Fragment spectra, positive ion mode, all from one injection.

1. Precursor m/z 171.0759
  55.0539, 13 C4H7+
  57.0696, 2
  72.0440, 30 C3H6NO+
  82.0647, 11 C5H8N+
  83.0599, 14 C4H7N2+
  83.0851, 9 C6H11+
  89.0705, 19 C3H9N2O+
  110.0594, 8 C6H8NO+
  111.0547, 100 C5H7N2O+
  114.0547, 3
  125.0704, 11 C6H9N2O+
  128.0700, 4
  153.0653, 62 C7H9N2O2+
  171.0759, 9 precursor
ID: Ion formula C7H11N2O3+; adduct and structure open. Possibly formed in the source. Eluted at 188 s. Collision energy 35.

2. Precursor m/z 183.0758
  59.9710, 5
  67.0413, 9
  68.0491, 23 C4H6N+
  70.0647, 23 C4H8N+
  82.0522, 21
  95.0599, 92 C5H7N2+
  96.0439, 19 C5H6NO+
  113.9632, 10
  114.0544, 9 C5H8NO2+
  137.0703, 14 C7H9N2O+
  138.0909, 8
  141.0652, 100 C6H9N2O2+
  142.0492, 11 C6H8NO3+
  162.1676, 4
  165.1017, 6
  183.0756, 23 precursor
ID: Ion formula C8H11N2O3+; adduct and structure open. Class: Carboxylic acids and derivatives. Eluted at 178 s. Collision energy 35.

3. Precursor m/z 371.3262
  268.2623, 100 C17H34NO+
ID: Ion formula C21H43N2O3+; adduct and structure open. Eluted at 183 s. Collision energy 35.

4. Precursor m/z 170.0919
  68.0491, 2
  100.0752, 100 C5H10NO+
  142.0969, 3
  170.0920, 5 precursor
ID: Ion C7H12N3O2+, likely [M+H]+ of C7H11N3O2; structure open. Eluted at 182 s. Collision energy 35.
Candidates for C7H11N3O2 [M+H]+, with the chance of each: COC1CC2C(=O)N=C(N)N2C1: 0.46 | something else: 0.54

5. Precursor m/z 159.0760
  53.0383, 3
  55.0175, 42 C3H3O+
  55.0539, 30 C4H7+
  56.0492, 43 C3H6N+
  70.0648, 22 C4H8N+
  72.0440, 5 C3H6NO+
  81.0331, 3
  98.0596, 100 C5H8NO+
  100.0388, 6 C4H6NO2+
  100.0752, 14 C5H10NO+
  115.0861, 6 C5H11N2O+
  159.0758, 4 precursor
ID: Ion formula C6H11N2O3+; adduct and structure open. Eluted at 188 s. Collision energy 35.

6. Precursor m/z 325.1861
  70.0647, 15 C4H8N+
  72.0804, 37 C4H10N+
  98.0595, 41 C5H8NO+
  103.1234, 5 C5H15N2+
  106.9684, 5
  111.8604, 5
  122.1283, 6
  126.0543, 25 C6H8NO2+
  126.8940, 5
  129.1017, 100 C6H13N2O+
  166.9133, 5
  169.0964, 17 C8H13N2O2+
  179.0811, 7 C9H11N2O2+
  197.0915, 20 C9H13N2O3+
  254.1130, 10 C11H16N3O4+
  300.1119, 6
  307.1766, 5
ID: Ion C15H25N4O4+, likely [M+H]+ of C15H24N4O4; structure open. Eluted at 186 s. Collision energy 35.
Candidates for C15H24N4O4 [M+H]+, with the chance of each: CC(NC(=O)C1CCCN1C=O)C(=O)NCC(=O)N1CCCC1 (in silico): 0.16 | something else: 0.84

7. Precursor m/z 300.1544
  70.0649, 2
  82.0648, 3
  84.0804, 5 C5H10N+
  89.0592, 7 C4H9O2+
  128.0700, 100 C6H10NO2+
  156.0649, 6 C7H10NO3+
  241.1175, 3
  269.1122, 3
ID: Ion C13H22N3O5+, likely [M+H]+ of C13H21N3O5; structure open. Eluted at 187 s. Collision energy 35.

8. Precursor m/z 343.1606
  60.0481, 5
  64.8861, 5
  70.0648, 100 C4H8N+
  91.1007, 6
  134.9648, 5
  150.0487, 5
  155.0808, 10 C7H11N2O2+
  181.1968, 5
  183.0758, 49 C8H11N2O3+
  226.1176, 18 C10H16N3O3+
  240.2315, 29
  248.2005, 5
  254.1132, 8 C11H16N3O4+
ID: Ion C14H23N4O6+, likely [M+H]+ of C14H22N4O6; structure open. Eluted at 179 s. Collision energy 35.
Candidates for C14H22N4O6 [M+H]+, with the chance of each: CC(NC(=O)C(C)NC(=O)C1CCCN1C(=O)CNC=O)C(=O)O (in silico): 0.21 | something else: 0.79

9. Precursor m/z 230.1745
  55.0539, 6 C4H7+
  69.0695, 4 C5H9+
  71.0727, 5
  72.0804, 15 C4H10N+
  86.0597, 7 C4H8NO+
  103.0722, 4
  119.0801, 4
  166.1584, 13 C11H20N+
  179.0531, 4
  184.1688, 100 C11H22NO+
ID: Ion C12H24NO3+, likely [M+H]+ of C12H23NO3; structure open. Class: Carboxylic acids and derivatives. Eluted at 184 s. Collision energy 35.

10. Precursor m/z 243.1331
  56.0491, 4 C3H6N+
  70.0647, 5 C4H8N+
  84.0439, 91 C4H6NO+
  86.0595, 2
  86.0959, 100 C5H12N+
  129.0652, 4 C5H9N2O2+
  132.1013, 46 C6H14NO2+
  141.0652, 5
  197.1277, 35 C10H17N2O2+
  243.1331, 6 precursor
ID: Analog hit: Pyroglutamylvaline | CC(C)C(NC(=O)C1CCC(=O)N1)C(=O)O | [M+H]+ | delta +14.0157 | +CH2. That gives C11H18N2O4 ([M+H]+). Likely change: one more CH2 (methylated form or homolog). The formula is firmer than the structure. Eluted at 187 s. Collision energy 35.

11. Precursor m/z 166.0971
  73.9721, 6
  95.0599, 50 C5H7N2+
  96.0440, 19 C5H6NO+
  107.0724, 10 C7H9N+•
  120.0803, 14
  124.0864, 18 C6H10N3+
  166.0969, 100 precursor
ID: Ion C8H12N3O+, likely [M+H]+ of C8H11N3O; structure open. Eluted at 182 s. Collision energy 35.
Candidates for C8H11N3O [M+H]+, with the chance of each: 3-amino-N-pyridin-4-ylpropanamide, NCCC(=O)Nc1ccncc1: 0.13 | something else: 0.87

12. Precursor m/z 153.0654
  53.0383, 4 C4H5+
  57.9564, 2
  67.0414, 2
  70.0282, 2 C3H4NO+
  78.0332, 2 C5H4N+
  79.9854, 1
  80.0490, 6 C5H6N+
  82.0648, 4 C5H8N+
  96.0439, 4 C5H6NO+
  108.0439, 3 C6H6NO+
  110.0595, 17 C6H8NO+
  111.0547, 11 C5H7N2O+
  122.0231, 4 C6H4NO2+
  125.1067, 4
  126.0544, 25 C6H8NO2+
  133.9847, 1
  136.0388, 5 C7H6NO2+
  153.0653, 100 precursor
ID: Ion formula C7H9N2O2+; adduct and structure open. Eluted at 187 s. Collision energy 35.

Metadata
Sample origin: Homo sapiens
Instrument: Obitrap ID-X Tribrid
Clinical group: deceased body donor
Time: 2-10 days (fresh, pre-placement)
Method: HILIC, positive ESI, metabolomics
Decomposition stage: Fresh
Material: tibial bone
Study: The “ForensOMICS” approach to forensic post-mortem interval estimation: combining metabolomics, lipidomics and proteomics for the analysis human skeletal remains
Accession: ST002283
